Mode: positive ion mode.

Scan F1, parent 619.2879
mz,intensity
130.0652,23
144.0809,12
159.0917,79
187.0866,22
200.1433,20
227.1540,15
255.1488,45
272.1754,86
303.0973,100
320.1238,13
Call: Ion formula C32H39N6O7+; adduct and structure open. RT 234 s.
Peak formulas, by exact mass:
130.0652 = C9H8N+
144.0809 = C10H10N+
159.0917 = C10H11N2+
187.0866 = C11H11N2O+
200.1433 = C14H18N+
227.1540 = C15H19N2+
255.1488 = C16H19N2O+
272.1754 = C16H22N3O+
303.0973 = C15H15N2O5+
320.1238 = C15H18N3O5+

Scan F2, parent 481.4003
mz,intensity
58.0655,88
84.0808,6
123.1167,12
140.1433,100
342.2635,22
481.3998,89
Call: C28H52N2O4, seen as [M+H]+. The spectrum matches Bis(2,2,6,6-tetramethyl-4-piperidyl)sebacate, CC1(C)CC(OC(=O)CCCCCCCCC(=O)OC2CC(C)(C)NC(C)(C)C2)CC(C)(C)N1 (MSI level 2). RT 235 s.
Peak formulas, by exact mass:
58.0655 = C3H8N+
84.0808 = C5H10N+ tetrahydropyridinium (piperidine type)
123.1167 = C9H15+
140.1433 = C9H18N+
342.2635 = C19H36NO4+
481.3998 = C28H53N2O4+ (precursor)

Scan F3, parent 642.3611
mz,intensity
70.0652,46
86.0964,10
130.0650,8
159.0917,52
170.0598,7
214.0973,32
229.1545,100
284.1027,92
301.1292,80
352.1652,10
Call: C32H48N7O7+; most likely C32H47N7O7 as [M+H]+. No structure assigned. Likely class: Polypeptides. RT 236 s.
Peak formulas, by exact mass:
70.0652 = C4H8N+
86.0964 = C5H12N+
130.0650 = C9H8N+
159.0917 = C10H11N2+
170.0598 = C11H8NO+
214.0973 = C12H12N3O+
229.1545 = C11H21N2O3+
284.1027 = C15H14N3O3+
301.1292 = C15H17N4O3+
352.1652 = C20H22N3O3+

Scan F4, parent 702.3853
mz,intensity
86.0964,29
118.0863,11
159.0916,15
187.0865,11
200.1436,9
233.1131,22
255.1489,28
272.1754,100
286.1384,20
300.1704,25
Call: C34H52N7O9+; most likely C34H51N7O9 as [M+H]+. No structure assigned. Likely class: Polypeptides. RT 238 s.
Peak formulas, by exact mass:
86.0964 = C5H12N+
118.0863 = C5H12NO2+
159.0916 = C10H11N2+
187.0865 = C11H11N2O+
200.1436 = C14H18N+
233.1131 = C9H17N2O5+
255.1489 = C16H19N2O+
272.1754 = C16H22N3O+
286.1384 = C10H18N6O4+•
300.1704 = C17H22N3O2+

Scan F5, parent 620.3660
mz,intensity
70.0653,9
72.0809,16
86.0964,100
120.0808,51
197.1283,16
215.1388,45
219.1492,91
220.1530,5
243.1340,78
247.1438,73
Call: Ion formula C31H50N5O8+; adduct and structure open. RT 241 s.
Peak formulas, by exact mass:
70.0653 = C4H8N+
72.0809 = C4H10N+
86.0964 = C5H12N+
120.0808 = C8H10N+
197.1283 = C10H17N2O2+
215.1388 = C10H19N2O3+
219.1492 = C13H19N2O+
243.1340 = C11H19N2O4+
247.1438 = C14H19N2O2+

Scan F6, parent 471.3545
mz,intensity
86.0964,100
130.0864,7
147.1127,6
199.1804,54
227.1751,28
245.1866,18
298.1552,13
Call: C24H47N4O5+; most likely C24H46N4O5 as [M+H]+. No structure assigned. RT 242 s.
Peak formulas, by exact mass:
86.0964 = C5H12N+
130.0864 = C6H12NO2+
147.1127 = C6H15N2O2+
199.1804 = C11H23N2O+
227.1751 = C12H23N2O2+
245.1866 = C12H25N2O3+

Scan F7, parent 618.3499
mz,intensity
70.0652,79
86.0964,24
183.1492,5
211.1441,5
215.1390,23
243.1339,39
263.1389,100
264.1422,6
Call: C31H48N5O8+; most likely C31H47N5O8 as [M+H]+. No structure assigned. Likely class: Polypeptides. RT 242 s.
Candidates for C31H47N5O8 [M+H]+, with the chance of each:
CCC(C)C(NC(=O)C(N)CCC(=O)O)C(=O)NC(CC(C)C)C(=O)N1CCCC1C(=O)NC(Cc1ccccc1)C(=O)O (in silico) (0.08)
CCC(C)C(NC(=O)C(N)CCC(=O)O)C(=O)NC(C(=O)N1CCCC1C(=O)NC(Cc1ccccc1)C(=O)O)C(C)CC (in silico) (0.06)
something else (0.86)
Peak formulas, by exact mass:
70.0652 = C4H8N+
86.0964 = C5H12N+
183.1492 = C10H19N2O+
211.1441 = C11H19N2O2+
215.1390 = C10H19N2O3+
243.1339 = C11H19N2O4+
263.1389 = C14H19N2O3+

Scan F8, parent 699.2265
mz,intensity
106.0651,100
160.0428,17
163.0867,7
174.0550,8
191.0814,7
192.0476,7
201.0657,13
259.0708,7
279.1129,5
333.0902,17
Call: Ion formula C32H39N6O8S2+; adduct and structure open. Likely class: Peptidomimetics. RT 243 s.
Peak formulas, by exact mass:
106.0651 = C7H8N+
160.0428 = C6H10NO2S+
163.0867 = C9H11N2O+
174.0550 = C10H8NO2+
191.0814 = C10H11N2O2+
192.0476 = C10H10NOS+

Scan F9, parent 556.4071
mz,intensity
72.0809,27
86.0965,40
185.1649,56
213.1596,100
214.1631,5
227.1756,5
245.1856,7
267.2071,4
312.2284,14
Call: C28H54N5O6+; most likely C28H53N5O6 as [M+H]+. No structure assigned. RT 243 s.
Peak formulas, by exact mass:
72.0809 = C4H10N+
86.0965 = C5H12N+
185.1649 = C10H21N2O+
213.1596 = C11H21N2O2+
227.1756 = C12H23N2O2+
245.1856 = C12H25N2O3+
267.2071 = C15H27N2O2+
312.2284 = C16H30N3O3+

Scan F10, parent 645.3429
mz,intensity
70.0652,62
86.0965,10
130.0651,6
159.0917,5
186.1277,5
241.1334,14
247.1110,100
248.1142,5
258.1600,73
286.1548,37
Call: C32H49N6O6S+; most likely C32H48N6O6S as [M+H]+. No structure assigned. Likely class: Polypeptides. RT 244 s.
Peak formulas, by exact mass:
70.0652 = C4H8N+
86.0965 = C5H12N+
130.0651 = C9H8N+
159.0917 = C10H11N2+
186.1277 = C13H16N+
258.1600 = C15H20N3O+

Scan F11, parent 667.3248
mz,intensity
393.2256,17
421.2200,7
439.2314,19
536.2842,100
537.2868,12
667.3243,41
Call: C32H48N6NaO6S+; most likely C32H48N6O6S as [M+Na]+. No structure assigned. Likely class: Polypeptides. Another ion of the same compound would help confirm this. RT 244 s.
Peak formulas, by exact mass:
536.2842 = C27H39N5NaO5+
667.3243 = C32H48N6NaO6S+ (precursor)

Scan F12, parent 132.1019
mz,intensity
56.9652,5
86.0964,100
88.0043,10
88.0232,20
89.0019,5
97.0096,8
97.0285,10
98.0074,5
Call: C6H14NO2+; most likely C6H13NO2 as [M+H]+. No structure assigned. RT 246 s.
Candidates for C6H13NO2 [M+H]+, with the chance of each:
Leucine, CC(C)CC(N)C(=O)O (0.49)
Isoleucine, CCC(C)C(N)C(=O)O (0.08)
Norleucine, CCCCC(N)C(=O)O (0.03)
something else (0.40)
Peak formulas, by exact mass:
86.0964 = C5H12N+ (loss of CH2O2)

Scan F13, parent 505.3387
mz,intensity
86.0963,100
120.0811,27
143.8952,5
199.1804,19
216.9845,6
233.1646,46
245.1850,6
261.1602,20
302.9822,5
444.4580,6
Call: C27H45N4O5+; most likely C27H44N4O5 as [M+H]+. No structure assigned. RT 249 s.
Peak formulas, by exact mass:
86.0963 = C5H12N+
120.0811 = C8H10N+
199.1804 = C11H23N2O+
233.1646 = C14H21N2O+
245.1850 = C12H25N2O3+
261.1602 = C15H21N2O2+

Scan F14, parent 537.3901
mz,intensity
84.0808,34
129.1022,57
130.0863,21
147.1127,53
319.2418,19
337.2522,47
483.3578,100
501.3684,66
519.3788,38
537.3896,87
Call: Putatively Lys-CA (C30H52N2O6, [M+H]+): C(=O)(CCC(C)C1CCC2C3C(O)CC4CC(O)CCC4(C)C3CC(O)C12C)NC(CCCCN)C(=O)O. RT 255 s.
Peak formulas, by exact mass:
84.0808 = C5H10N+
129.1022 = C6H13N2O+
130.0863 = C6H12NO2+
147.1127 = C6H15N2O2+
483.3578 = C30H47N2O3+ (loss of 3 H2O)
501.3684 = C30H49N2O4+ (loss of 2 H2O)
519.3788 = C30H51N2O5+ (loss of H2O)
537.3896 = C30H53N2O6+ (precursor)

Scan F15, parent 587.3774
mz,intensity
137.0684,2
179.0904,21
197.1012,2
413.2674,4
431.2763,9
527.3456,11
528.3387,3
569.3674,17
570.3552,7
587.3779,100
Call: C30H52N4NaO6+; most likely C30H52N4O6 as [M+Na]+. No structure assigned. Likely class: Steroids and steroid derivatives. RT 258 s.
Peak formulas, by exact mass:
137.0684 = C5H10N2NaO+
179.0904 = C6H12N4NaO+
431.2763 = C24H40NaO5+
527.3456 = C29H48N2NaO5+ (loss of CH4N2O)
569.3674 = C30H50N4NaO5+ (loss of H2O)
587.3779 = C30H52N4NaO6+ (precursor)

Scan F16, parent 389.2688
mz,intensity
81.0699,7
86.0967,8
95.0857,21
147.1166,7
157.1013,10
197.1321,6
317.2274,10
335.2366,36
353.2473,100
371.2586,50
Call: Ion formula C24H37O4+; adduct and structure open. RT 263 s.
Candidates, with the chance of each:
9(11),(5beta)-Cholenic acid-3alpha-ol-12-one, CC(CCC(=O)O)C1CCC2C3CCC4CC(O)CCC4(C)C3=CC(=O)C12C as [M+H]+ (0.06)
3beta,7alpha,12alpha-Trihydroxychol-5-en-24-oic Acid, CC(CCC(=O)O)C1CCC2C3C(O)C=C4CC(O)CCC4(C)C3CC(O)C12C as [M+H-H2O]+ (0.05)
something else (0.89)
Peak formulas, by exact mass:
81.0699 = C6H9+
95.0857 = C7H11+
147.1166 = C11H15+
157.1013 = C12H13+
197.1321 = C15H17+
335.2366 = C24H31O+ (loss of 3 H2O)
353.2473 = C24H33O2+ (loss of 2 H2O)
371.2586 = C24H35O3+ (loss of H2O)

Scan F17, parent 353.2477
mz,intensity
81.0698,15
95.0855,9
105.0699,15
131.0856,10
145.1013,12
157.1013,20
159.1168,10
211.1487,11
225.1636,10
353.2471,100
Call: Ion formula C24H33O2+; adduct and structure open. RT 264 s.
Peak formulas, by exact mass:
81.0698 = C6H9+
95.0855 = C7H11+
105.0699 = C8H9+
131.0856 = C10H11+
145.1013 = C11H13+
157.1013 = C12H13+
159.1168 = C12H15+
211.1487 = C16H19+
225.1636 = C17H21+
353.2471 = C24H33O2+ (precursor)

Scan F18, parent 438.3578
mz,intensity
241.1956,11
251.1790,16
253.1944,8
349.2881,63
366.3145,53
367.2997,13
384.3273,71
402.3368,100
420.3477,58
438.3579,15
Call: C26H48NO4+; most likely C26H47NO4 as [M+H]+. No structure assigned. Likely class: Steroids and steroid derivatives. RT 265 s.
Candidates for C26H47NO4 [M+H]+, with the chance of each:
CC(CCC(O)CCN)C1CCC2C3C(O)CC4CC(O)CCC4(C)C3CC(O)C12C (in silico) (0.07)
CC(N)C(O)CCC(C)C1CCC2C3C(O)CC4CC(O)CCC4(C)C3CC(O)C12C (in silico) (0.05)
something else (0.88)
Peak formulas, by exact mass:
349.2881 = C26H37+ (loss of H11NO4)
366.3145 = C26H40N+ (loss of H8O4)
367.2997 = C26H39O+ (loss of H9NO3)
402.3368 = C26H44NO2+ (loss of 2 H2O)
420.3477 = C26H46NO3+ (loss of H2O)
438.3579 = C26H48NO4+ (precursor)

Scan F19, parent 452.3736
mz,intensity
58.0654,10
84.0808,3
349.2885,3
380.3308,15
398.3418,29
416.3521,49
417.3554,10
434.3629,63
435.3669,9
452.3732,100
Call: Ion formula C27H50NO4+; adduct and structure open. Likely class: Steroids and steroid derivatives. RT 270 s.
Peak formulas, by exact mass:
58.0654 = C3H8N+
84.0808 = C5H10N+
349.2885 = C26H37+
380.3308 = C27H42N+ (loss of H8O4)
398.3418 = C27H44NO+ (loss of 3 H2O)
416.3521 = C27H46NO2+ (loss of 2 H2O)
434.3629 = C27H48NO3+ (loss of H2O)
452.3732 = C27H50NO4+ (precursor)

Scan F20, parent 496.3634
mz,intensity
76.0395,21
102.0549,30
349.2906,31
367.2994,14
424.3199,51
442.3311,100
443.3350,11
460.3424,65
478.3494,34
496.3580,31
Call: C28H50NO6+; most likely C28H49NO6 as [M+H]+. No structure assigned. Likely class: Steroids and steroid derivatives. RT 271 s.
Peak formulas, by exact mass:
76.0395 = C2H6NO2+
102.0549 = C4H8NO2+
367.2994 = C26H39O+
424.3199 = C28H42NO2+ (loss of H8O4)
442.3311 = C28H44NO3+ (loss of 3 H2O)
460.3424 = C28H46NO4+ (loss of 2 H2O)
496.3580 = C28H50NO6+ (precursor)

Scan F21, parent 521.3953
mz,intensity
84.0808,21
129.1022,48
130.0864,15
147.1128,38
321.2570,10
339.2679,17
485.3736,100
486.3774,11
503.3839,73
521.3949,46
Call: Lys-DCA, C30H52N2O5, [M+H]+, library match (level 2). SMILES CC(CCC(=O)NC(CCCCN)C(=O)O)C1CCC2C3CCC4CC(O)CCC4(C)C3CC(O)C12C Ambiguous: Lys-CDCA (CC(CCC(=O)NC(CCCCN)C(=O)O)C1CCC2C3C(O)CC4CC(O)CCC4(C)C3CCC12C) fits too. RT 283 s.
Peak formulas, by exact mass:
84.0808 = C5H10N+
129.1022 = C6H13N2O+
130.0864 = C6H12NO2+
147.1128 = C6H15N2O2+
485.3736 = C30H49N2O3+ (loss of 2 H2O)
503.3839 = C30H51N2O4+ (loss of H2O)
521.3949 = C30H53N2O5+ (precursor)

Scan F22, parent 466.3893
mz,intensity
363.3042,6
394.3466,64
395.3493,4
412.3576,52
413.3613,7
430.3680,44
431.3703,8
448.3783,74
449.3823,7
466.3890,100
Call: C28H52NO4+; most likely C28H51NO4 as [M+H]+. No structure assigned. Likely class: Steroids and steroid derivatives. RT 284 s.
Peak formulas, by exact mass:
363.3042 = C27H39+
394.3466 = C28H44N+ (loss of H8O4)
412.3576 = C28H46NO+ (loss of 3 H2O)
430.3680 = C28H48NO2+ (loss of 2 H2O)
448.3783 = C28H50NO3+ (loss of H2O)
466.3890 = C28H52NO4+ (precursor)

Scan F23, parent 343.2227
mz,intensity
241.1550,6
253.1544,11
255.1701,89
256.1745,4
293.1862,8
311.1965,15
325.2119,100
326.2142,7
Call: C17H31N2O5+; most likely C17H30N2O5 as [M+H]+. No structure assigned. RT 285 s.
Candidates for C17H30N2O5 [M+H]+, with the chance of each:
CCCCC12CN3CC(C)(CN(C1)C3C(O)C(O)C(O)CO)C2=O (0.21)
something else (0.79)
Peak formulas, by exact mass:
241.1550 = C12H21N2O3+
253.1544 = C13H21N2O3+ (loss of C4H10O2)
255.1701 = C13H23N2O3+ (loss of C4H8O2)
293.1862 = C16H25N2O3+ (loss of CH6O2)
311.1965 = C16H27N2O4+ (loss of CH4O)
325.2119 = C17H29N2O4+ (loss of H2O)

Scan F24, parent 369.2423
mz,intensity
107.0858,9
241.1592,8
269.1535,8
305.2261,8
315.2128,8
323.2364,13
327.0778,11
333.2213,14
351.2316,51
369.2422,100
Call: Ion formula C24H33O3+; adduct and structure open. RT 287 s.
Peak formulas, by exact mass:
107.0858 = C8H11+
241.1592 = C17H21O+
269.1535 = C18H21O2+
305.2261 = C23H29+ (loss of CH2O2 + H2O)
323.2364 = C23H31O+ (loss of CH2O2)
333.2213 = C24H29O+ (loss of 2 H2O)
351.2316 = C24H31O2+ (loss of H2O)
369.2422 = C24H33O3+ (precursor)

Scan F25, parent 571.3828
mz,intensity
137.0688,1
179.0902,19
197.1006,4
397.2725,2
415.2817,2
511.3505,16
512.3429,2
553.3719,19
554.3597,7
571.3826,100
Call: Arg-UDCA, CC(CCC(=O)NC(CCCNC(=N)N)C(=O)O)C1CCC2C3C(O)CC4CC(O)CCC4(C)C3CCC12C or a close isomer (C30H52N4O5, [M+Na]+). Likely class: Steroids and steroid derivatives. RT 288 s.
Candidates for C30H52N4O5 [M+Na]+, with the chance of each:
Arg-DCA, CC(CCC(=O)NC(CCCNC(=N)N)C(=O)O)C1CCC2C3CCC4CC(O)CCC4(C)C3CC(O)C12C (0.17)
Arg-UDCA, CC(CCC(=O)NC(CCCNC(=N)N)C(=O)O)C1CCC2C3C(O)CC4CC(O)CCC4(C)C3CCC12C (0.05)
CC(CCC(=O)NC(CCCN=C(N)N)C(=O)O)C1CCC2C3C(O)CC4CCCCC4(C)C3CC(O)C12C (in silico) (0.03)
something else (0.75)
Peak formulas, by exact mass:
137.0688 = C5H10N2NaO+
179.0902 = C6H12N4NaO+
197.1006 = C6H14N4NaO2+
415.2817 = C24H40NaO4+
511.3505 = C29H48N2NaO4+ (loss of CH4N2O)
553.3719 = C30H50N4NaO4+ (loss of H2O)
571.3826 = C30H52N4NaO5+ (precursor)

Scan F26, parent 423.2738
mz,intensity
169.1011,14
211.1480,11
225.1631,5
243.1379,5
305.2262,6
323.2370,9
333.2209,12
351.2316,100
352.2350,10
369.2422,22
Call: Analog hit: 3alpha,6beta,7beta,12alpha-Tetrahydroxy-5beta-cholan-24-oic Acid | CC(CCC(=O)O)C1CCC2C3C(O)C(O)C4CC(O)CCC4(C)C3CC(O)C12C | [M+H]+ | delta -2.0157 | -H2. So [M+H]+ of C24H38O6. The scaffold is a hypothesis. RT 289 s.
Peak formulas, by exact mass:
169.1011 = C13H13+
211.1480 = C16H19+
225.1631 = C17H21+
305.2262 = C23H29+
323.2370 = C23H31O+
333.2209 = C24H29O+ (loss of H10O5)
351.2316 = C24H31O2+ (loss of H8O4)
369.2422 = C24H33O3+ (loss of 3 H2O)

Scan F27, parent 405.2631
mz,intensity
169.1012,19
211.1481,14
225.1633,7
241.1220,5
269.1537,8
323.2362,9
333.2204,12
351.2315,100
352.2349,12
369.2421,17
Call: C24H37O5+; most likely C24H36O5 as [M+H]+. No structure assigned. Likely class: Steroids and steroid derivatives. RT 289 s.
Candidates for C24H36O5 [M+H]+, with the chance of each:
7beta-hydroxy-3,12-dioxo-5beta-cholan-24-oate, CC(CCC(=O)O)C1CCC2C3C(O)CC4CC(=O)CCC4(C)C3CC(=O)C12C (0.08)
CC(CCC(=O)O)C1CC(=O)C2=C3CCC4CC(O)CCC4(C)C3CC(O)C21C (0.08)
something else (0.84)
Peak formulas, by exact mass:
169.1012 = C13H13+
211.1481 = C16H19+
225.1633 = C17H21+
323.2362 = C23H31O+ (loss of CH6O4)
333.2204 = C24H29O+ (loss of H8O4)
351.2315 = C24H31O2+ (loss of 3 H2O)
369.2421 = C24H33O3+ (loss of 2 H2O)

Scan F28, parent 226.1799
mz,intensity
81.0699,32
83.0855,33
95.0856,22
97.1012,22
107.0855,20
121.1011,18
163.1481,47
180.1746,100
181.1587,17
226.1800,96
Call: Ion formula C13H24NO2+; adduct and structure open. RT 289 s.
Candidates, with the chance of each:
13-amino-13-oxotridecanoic acid, NC(=O)CCCCCCCCCCCC(=O)O as [M+H-H2O]+ (in silico) (0.09)
azacyclotetradecane-2,14-dione, O=C1CCCCCCCCCCCC(=O)N1 as [M+H]+ (0.03)
12-(methylamino)-12-oxododecanoic acid, CNC(=O)CCCCCCCCCCC(=O)O as [M+H-H2O]+ (0.03)
something else (0.85)
Peak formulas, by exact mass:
81.0699 = C6H9+
83.0855 = C6H11+
95.0856 = C7H11+
97.1012 = C7H13+
107.0855 = C8H11+
121.1011 = C9H13+
163.1481 = C12H19+ (loss of CH5NO2)
180.1746 = C12H22N+ (loss of CH2O2)
181.1587 = C12H21O+ (loss of CH3NO)
226.1800 = C13H24NO2+ (precursor)

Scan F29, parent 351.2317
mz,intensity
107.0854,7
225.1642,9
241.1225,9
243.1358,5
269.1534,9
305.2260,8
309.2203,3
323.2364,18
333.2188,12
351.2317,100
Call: Ion formula C24H31O2+; adduct and structure open. Likely class: Steroids and steroid derivatives. RT 290 s.
Peak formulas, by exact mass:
107.0854 = C8H11+
225.1642 = C17H21+
241.1225 = C16H17O2+
269.1534 = C18H21O2+ (loss of C6H10)
305.2260 = C23H29+ (loss of CH2O2)
309.2203 = C22H29O+ (loss of C2H2O)
323.2364 = C23H31O+ (loss of CO)
351.2317 = C24H31O2+ (precursor)

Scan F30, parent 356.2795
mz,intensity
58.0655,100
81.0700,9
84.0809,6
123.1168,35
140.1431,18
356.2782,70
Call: C20H38NO4+; most likely C20H37NO4 as [M+H]+. No structure assigned. Likely class: Fatty Acyls. RT 291 s.
Candidates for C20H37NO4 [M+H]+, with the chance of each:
COC(=O)CCCCCCCCC(=O)OC1CC(C)(C)NC(C)(C)C1 (in silico) (0.11)
CCC(C)(CC(C)(C)C(=O)OC)C(=O)OC1CC(C)(C)NC(C)(C)C1 (0.03)
something else (0.86)
Peak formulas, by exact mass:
58.0655 = C3H8N+
81.0700 = C6H9+
84.0809 = C5H10N+
123.1168 = C9H15+
140.1431 = C9H18N+
356.2782 = C20H38NO4+ (precursor)

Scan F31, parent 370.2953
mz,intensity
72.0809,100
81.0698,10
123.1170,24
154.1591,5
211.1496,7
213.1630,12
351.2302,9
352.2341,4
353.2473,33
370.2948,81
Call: Ion formula C21H40NO4+; adduct and structure open. Likely class: Fatty Acyls. RT 291 s.
Peak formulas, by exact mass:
72.0809 = C4H10N+
81.0698 = C6H9+
123.1170 = C9H15+
154.1591 = C10H20N+
370.2948 = C21H40NO4+ (precursor)

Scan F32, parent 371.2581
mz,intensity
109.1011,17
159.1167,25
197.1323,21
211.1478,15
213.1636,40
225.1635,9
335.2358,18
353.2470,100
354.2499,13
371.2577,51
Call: Ion formula C24H35O3+; adduct and structure open. Likely class: Steroids and steroid derivatives. RT 293 s.
Peak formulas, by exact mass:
109.1011 = C8H13+
159.1167 = C12H15+
197.1323 = C15H17+
211.1478 = C16H19+
213.1636 = C16H21+
225.1635 = C17H21+
335.2358 = C24H31O+ (loss of 2 H2O)
353.2470 = C24H33O2+ (loss of H2O)
371.2577 = C24H35O3+ (precursor)

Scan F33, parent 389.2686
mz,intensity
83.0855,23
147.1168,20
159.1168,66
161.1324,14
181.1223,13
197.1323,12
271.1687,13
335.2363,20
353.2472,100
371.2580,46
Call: Ion formula C24H37O4+; adduct and structure open. Likely class: Steroids and steroid derivatives. RT 293 s.
Peak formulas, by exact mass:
83.0855 = C6H11+
147.1168 = C11H15+
159.1168 = C12H15+
161.1324 = C12H17+
181.1223 = C11H17O2+
197.1323 = C15H17+
271.1687 = C18H23O2+
335.2363 = C24H31O+ (loss of 3 H2O)
353.2472 = C24H33O2+ (loss of 2 H2O)
371.2580 = C24H35O3+ (loss of H2O)

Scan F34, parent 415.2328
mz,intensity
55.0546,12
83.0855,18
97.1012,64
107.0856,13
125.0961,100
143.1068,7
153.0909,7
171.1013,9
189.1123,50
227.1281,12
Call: Ion formula C21H35O8+; adduct and structure open. RT 300 s.
Peak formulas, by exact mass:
55.0546 = C4H7+
83.0855 = C6H11+
97.1012 = C7H13+
107.0856 = C8H11+
125.0961 = C8H13O+
143.1068 = C8H15O2+
153.0909 = C9H13O2+
171.1013 = C9H15O3+
189.1123 = C9H17O4+
227.1281 = C12H19O4+

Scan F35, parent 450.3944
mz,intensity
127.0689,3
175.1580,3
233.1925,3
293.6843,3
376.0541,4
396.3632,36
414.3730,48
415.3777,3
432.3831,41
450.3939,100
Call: C28H52NO3+; most likely C28H51NO3 as [M+H]+. No structure assigned. Likely class: Steroids and steroid derivatives. RT 309 s.
Peak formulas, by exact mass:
396.3632 = C28H46N+ (loss of 3 H2O)
414.3730 = C28H48NO+ (loss of 2 H2O)
432.3831 = C28H50NO2+ (loss of H2O)
450.3939 = C28H52NO3+ (precursor)

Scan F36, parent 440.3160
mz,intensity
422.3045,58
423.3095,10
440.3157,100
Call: Ion formula C28H42NO3+; adduct and structure open. RT 310 s.
Peak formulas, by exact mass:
422.3045 = C28H40NO2+ (loss of H2O)
440.3157 = C28H42NO3+ (precursor)

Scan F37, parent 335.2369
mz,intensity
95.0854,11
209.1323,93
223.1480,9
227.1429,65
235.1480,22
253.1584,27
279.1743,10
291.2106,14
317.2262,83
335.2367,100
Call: Tentative composition C24H31O+. May be an in-source fragment. RT 312 s.
Peak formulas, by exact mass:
95.0854 = C7H11+
209.1323 = C16H17+
223.1480 = C17H19+
227.1429 = C16H19O+
235.1480 = C18H19+
253.1584 = C18H21O+ (loss of C6H10)
279.1743 = C20H23O+ (loss of C4H8)
291.2106 = C22H27+ (loss of C2H4O)
317.2262 = C24H29+ (loss of H2O)
335.2367 = C24H31O+ (precursor)

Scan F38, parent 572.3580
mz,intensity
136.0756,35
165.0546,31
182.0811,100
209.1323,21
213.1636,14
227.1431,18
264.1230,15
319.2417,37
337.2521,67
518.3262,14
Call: [M+H]+, C33H49NO7, CC(CCC(=O)NC(Cc1ccc(O)cc1)C(=O)O)C1CCC2C3C(O)CC4CC(O)CCC4(C)C3CC(O)C12C, Tyr-CA [level 2]. RT 313 s.
Peak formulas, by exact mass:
136.0756 = C8H10NO+ tyrosine immonium
165.0546 = C9H9O3+
182.0811 = C9H12NO3+
209.1323 = C16H17+
213.1636 = C16H21+
227.1431 = C16H19O+
264.1230 = C14H18NO4+
319.2417 = C24H31+
337.2521 = C24H33O+
518.3262 = C33H44NO4+ (loss of 3 H2O)

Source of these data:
Study organism: Mammalia
MS platform: Q Exactive
Run details: material: in vitro digested food; extract: 50% methanol; method: LC-MS/MS, Q Exactive, DDA
Dataset: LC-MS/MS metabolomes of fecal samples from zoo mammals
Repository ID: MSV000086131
